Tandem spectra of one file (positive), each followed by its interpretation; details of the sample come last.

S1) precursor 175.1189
above 15% of base peak | 60.0556, 70.0651 [C4H8N+], 84.0444, 112.0757, 116.0706 [C5H10NO2+ (loss of CH5N3)], 130.0864, 175.1193 [C6H15N4O2+ precursor]
below 15% | 129.0184, 130.0979 [C5H12N3O+ (loss of CH3NO)], 158.0793
What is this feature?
Tentative: Arginine (C6H14N4O2, [M+H]+), N=C(N)NCCCC(N)C(=O)O, or a close isomer. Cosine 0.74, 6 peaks.

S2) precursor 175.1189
above 15% of base peak | 60.0557, 70.0652 [C4H8N+], 84.0444 [C4H6NO+ (loss of C2H9N3O)], 112.0758, 116.0706 [C5H10NO2+ (loss of CH5N3)], 130.0864, 175.1194 [C6H15N4O2+ precursor]
below 15% | 129.0181, 130.0979 [C5H12N3O+ (loss of CH3NO)], 158.0796
What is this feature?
Ion formula C6H15N4O2+; adduct and structure open. Confidence 1.00.

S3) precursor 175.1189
above 15% of base peak | 60.0556, 68.9971 [C3HO2+], 70.0651 [C4H8N+], 84.0443 [C4H6NO+ (loss of C2H9N3O)], 112.0757, 116.0706 [C5H10NO2+ (loss of CH5N3)], 129.0182, 130.0863, 139.0026, 175.1194 [C6H15N4O2+ precursor]
What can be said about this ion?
Ion formula C6H15N4O2+; adduct and structure open. Likely class: Carboxylic acids and derivatives. Confidence 1.00.

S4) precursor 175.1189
above 15% of base peak | 60.0556, 70.0651 [C4H8N+], 84.0443 [C4H6NO+ (loss of C2H9N3O)], 112.0757, 116.0705 [C5H10NO2+ (loss of CH5N3)], 130.0864, 175.1193 [C6H15N4O2+ precursor]
below 15% | 129.0184, 130.0978 [C5H12N3O+ (loss of CH3NO)], 158.0795
Which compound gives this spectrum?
Ion formula C6H15N4O2+; adduct and structure open. Confidence 1.00.

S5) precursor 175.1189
above 15% of base peak | 60.0557, 70.0652 [C4H8N+], 84.0444 [C4H6NO+ (loss of C2H9N3O)], 112.0757, 116.0706 [C5H10NO2+ (loss of CH5N3)], 130.0864, 175.1194 [C6H15N4O2+ precursor]
below 15% | 68.9971 [C3HO2+], 129.0183, 158.0793
Identity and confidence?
C6H14N4O2, seen as [M+H]+; assigned to Arginine, NC(N)=NCCCC(N)C(=O)O. Confidence 0.92.
Chance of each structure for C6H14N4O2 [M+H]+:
Arginine, NC(N)=NCCCC(N)C(=O)O, p=92%
none of these, p=8%

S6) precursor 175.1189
above 15% of base peak | 60.0556, 68.9971 [C3HO2+], 70.0651 [C4H8N+], 84.0444 [C4H6NO+ (loss of C2H9N3O)], 112.0757, 116.0706 [C5H10NO2+ (loss of CH5N3)], 129.0182, 130.0865, 175.1194 [C6H15N4O2+ precursor]
below 15% | 158.0795
What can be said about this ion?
C6H14N4O2, seen as [M+H]+; assigned to Arginine, NC(N)=NCCCC(N)C(=O)O. Likely class: Carboxylic acids and derivatives. Confidence 0.92.
Chance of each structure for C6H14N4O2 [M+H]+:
Arginine, NC(N)=NCCCC(N)C(=O)O, p=92%
none of these, p=8%

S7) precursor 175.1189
above 15% of base peak | 60.0556, 68.9971 [C3HO2+], 70.0651 [C4H8N+], 84.0443 [C4H6NO+ (loss of C2H9N3O)], 112.0757, 116.0705 [C5H10NO2+ (loss of CH5N3)], 129.0182, 130.0863, 158.0796, 175.1192 [C6H15N4O2+ precursor]
What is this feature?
C6H14N4O2, seen as [M+H]+; assigned to Arginine, NC(N)=NCCCC(N)C(=O)O. Likely class: Carboxylic acids and derivatives. Confidence 0.92.
Chance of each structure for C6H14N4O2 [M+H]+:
Arginine, NC(N)=NCCCC(N)C(=O)O, p=92%
none of these, p=8%

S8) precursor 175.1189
above 15% of base peak | 60.0557, 68.9971 [C3HO2+], 70.0651 [C4H8N+], 84.0444 [C4H6NO+ (loss of C2H9N3O)], 111.0076, 112.0757, 116.0706 [C5H10NO2+ (loss of CH5N3)], 129.0183, 130.0864, 175.1192 [C6H15N4O2+ precursor]
What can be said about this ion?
C6H14N4O2, seen as [M+H]+; assigned to Arginine, NC(N)=NCCCC(N)C(=O)O. Confidence 0.91.
Chance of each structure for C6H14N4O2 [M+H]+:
Arginine, NC(N)=NCCCC(N)C(=O)O, p=91%
none of these, p=9%

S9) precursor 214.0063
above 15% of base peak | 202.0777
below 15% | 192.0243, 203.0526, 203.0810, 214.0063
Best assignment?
Not annotated.

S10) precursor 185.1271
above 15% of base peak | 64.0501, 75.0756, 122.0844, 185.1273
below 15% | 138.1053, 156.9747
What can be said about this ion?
Not annotated.

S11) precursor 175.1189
above 15% of base peak | 60.0557, 70.0651 [C4H8N+], 116.0706 [C5H10NO2+ (loss of CH5N3)], 175.1194 [C6H15N4O2+ precursor]
below 15% | 112.0758, 129.0182, 130.0865, 130.0979 [C5H12N3O+ (loss of CH3NO)], 158.0812, 158.0934 [C6H12N3O2+ (loss of NH3)]
Annotation?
Tentative: Arginine (C6H14N4O2, [M+H]+), N=C(N)NCCCC(N)C(=O)O, or a close isomer. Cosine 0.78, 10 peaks.

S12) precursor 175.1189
above 15% of base peak | 60.0556, 70.0651 [C4H8N+], 116.0706 [C5H10NO2+ (loss of CH5N3)], 175.1190 [C6H15N4O2+ precursor]
below 15% | 72.0807 [C4H10N+], 112.0869 [C5H10N3+ (loss of CH5NO2)], 130.0975 [C5H12N3O+ (loss of CH3NO)], 157.1082 [C6H13N4O+ (loss of H2O)], 158.0924 [C6H12N3O2+ (loss of NH3)]
What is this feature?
Arginine, C6H14N4O2, [M+H]+, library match (level 2). SMILES NC(=N)NCCCC(N)C(=O)O. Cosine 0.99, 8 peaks.

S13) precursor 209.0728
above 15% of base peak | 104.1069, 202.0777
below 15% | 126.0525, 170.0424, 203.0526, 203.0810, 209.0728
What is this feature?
No annotation.

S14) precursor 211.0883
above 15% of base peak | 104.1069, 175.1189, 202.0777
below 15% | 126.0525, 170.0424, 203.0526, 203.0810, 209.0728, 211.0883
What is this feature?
Not annotated.

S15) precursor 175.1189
above 15% of base peak | 60.0557, 70.0652 [C4H8N+], 116.0706 [C5H10NO2+ (loss of CH5N3)], 175.1191 [C6H15N4O2+ precursor]
below 15% | 72.0808 [C4H10N+], 112.0870 [C5H10N3+ (loss of CH5NO2)], 114.1024 [C5H12N3+ (loss of CH3NO2)], 130.0975 [C5H12N3O+ (loss of CH3NO)], 157.1086 [C6H13N4O+ (loss of H2O)], 158.0925 [C6H12N3O2+ (loss of NH3)]
Best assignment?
C6H14N4O2, seen as [M+H]+. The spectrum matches Arginine, N=C(N)NCCCC(N)C(=O)O (MSI level 2). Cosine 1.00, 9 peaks. Co-elutes with S14, which gives this ion as a fragment: possibly formed in the source.

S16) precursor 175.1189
above 15% of base peak | 60.0557, 70.0652 [C4H8N+], 112.0758, 116.0707 [C5H10NO2+ (loss of CH5N3)], 130.0866, 175.1196 [C6H15N4O2+ precursor]
below 15% | 129.0183, 130.0981 [C5H12N3O+ (loss of CH3NO)], 139.0027, 158.0814
Which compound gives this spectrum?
C6H14N4O2, seen as [M+H]+; assigned to Arginine, NC(N)=NCCCC(N)C(=O)O. Likely class: Carboxylic acids and derivatives. Confidence 0.92.
Chance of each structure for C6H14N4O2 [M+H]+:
Arginine, NC(N)=NCCCC(N)C(=O)O, p=92%
none of these, p=8%

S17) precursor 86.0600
above 15% of base peak | 69.0335 [C4H5O+ (loss of NH3)], 86.0601 [C4H8NO+ precursor]
below 15% | 41.0385, 43.0179, 45.0335, 68.0495 [C4H6N+ (loss of H2O)]
Identity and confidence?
Ion formula C4H8NO+; adduct and structure open. Possibly formed in the source. Confidence 1.00.

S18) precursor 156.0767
above 15% of base peak | 110.0713 [C5H8N3+ (loss of CH2O2)], 156.0768 [C6H10N3O2+ precursor]
below 15% | 83.0604, 95.0604 [C5H7N2+ (loss of CH3NO2)], 109.0633, 111.0553 [C5H7N2O+ (loss of CH3NO)], 138.0486, 139.0025
Annotation?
Ion formula C6H10N3O2+; adduct and structure open. Confidence 1.00.

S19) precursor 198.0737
above 15% of base peak | 87.0440 [C4H7O2+], 104.0705 [C4H10NO2+ (loss of C3H3NaO2)], 115.0479, 116.0705 [C5H10NO2+ (loss of C2H3NaO2)], 156.0768, 175.1078, 198.0737 [C7H13NNaO4+ precursor]
below 15% | 86.0600 [C4H8NO+], 115.0365 [C3H8NaO3+ (loss of C4H5NO)], 138.0526 [C5H9NNaO2+ (loss of C2H4O2)]
Identity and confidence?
Ion formula C7H13NNaO4+; adduct and structure open. Another ion of the same compound would help confirm this. Confidence 0.95.

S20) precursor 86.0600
above 15% of base peak | 69.0335 [C4H5O+ (loss of NH3)], 86.0601 [C4H8NO+ precursor]
below 15% | 41.0386 [C3H5+ (loss of CH3NO)], 43.0178, 45.0335 [C2H5O+ (loss of C2H3N)], 68.0495 [C4H6N+ (loss of H2O)]
What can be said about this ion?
Ion formula C4H8NO+; adduct and structure open. Possibly formed in the source. Confidence 1.00.
